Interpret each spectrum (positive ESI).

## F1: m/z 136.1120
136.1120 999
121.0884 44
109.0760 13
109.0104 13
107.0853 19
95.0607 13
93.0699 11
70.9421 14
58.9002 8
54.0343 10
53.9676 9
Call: The ion is C9H14N+. Retention time: 9.6 min.

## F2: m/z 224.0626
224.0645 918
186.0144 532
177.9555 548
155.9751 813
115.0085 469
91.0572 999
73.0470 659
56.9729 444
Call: Unknown. Retention time: 9.5 min.

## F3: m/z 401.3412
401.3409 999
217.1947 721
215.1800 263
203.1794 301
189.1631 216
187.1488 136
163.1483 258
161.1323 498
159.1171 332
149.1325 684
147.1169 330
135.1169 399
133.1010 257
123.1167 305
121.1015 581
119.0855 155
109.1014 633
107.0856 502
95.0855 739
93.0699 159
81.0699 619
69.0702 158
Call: The ion is C27H45O2+. Likely class: Steroids and steroid derivatives. Retention time: 9.2 min.

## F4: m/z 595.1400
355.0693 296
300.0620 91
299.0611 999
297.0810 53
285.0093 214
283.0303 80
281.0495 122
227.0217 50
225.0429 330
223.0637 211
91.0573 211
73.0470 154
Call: Unknown. Retention time: 9.5 min.

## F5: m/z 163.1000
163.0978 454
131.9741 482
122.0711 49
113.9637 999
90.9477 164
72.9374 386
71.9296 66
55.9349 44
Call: No annotation. Retention time: 9.2 min.

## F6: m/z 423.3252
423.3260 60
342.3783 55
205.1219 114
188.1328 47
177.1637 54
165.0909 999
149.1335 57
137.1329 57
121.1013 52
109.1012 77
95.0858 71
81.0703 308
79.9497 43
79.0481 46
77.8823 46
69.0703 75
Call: The ion is C29H43O2+. Likely class: Prenol lipids. Retention time: 9.4 min.
Structure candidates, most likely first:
CC(C)=CCCC(C)=CC=CC(C)=CCCC1(C)CCc2c(C)c(O)c(C)c(C)c2O1 as [M+H]+: 0.22
Vatiquinone, CC(C)=CCCC(C)=CCCC(C)=CCCC(C)(O)CCC1=C(C)C(=O)C(C)=C(C)C1=O as [M+H-H2O]+: 0.21
none of these: 0.57

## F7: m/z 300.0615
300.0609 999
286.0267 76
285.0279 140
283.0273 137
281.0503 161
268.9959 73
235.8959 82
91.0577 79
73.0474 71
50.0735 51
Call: No annotation. Retention time: 9.5 min.

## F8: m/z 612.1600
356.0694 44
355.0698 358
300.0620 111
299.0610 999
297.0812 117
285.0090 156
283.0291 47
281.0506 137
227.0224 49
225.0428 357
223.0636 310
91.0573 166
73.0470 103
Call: Unknown. Retention time: 9.5 min.

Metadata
Sample origin: Mus musculus
MS platform: Q Exactive
This injection: strain: C57BL/6N; latitude and longitude as deposited: 42.06 N, 87.67 W; time: post stress; material: stool; extract: methanol-water (1:1); sleep: sleep deprivation; method: C18 reverse phase, positive mode, Q Exactive; treatment: MV
Study: ONR Primary - Stool
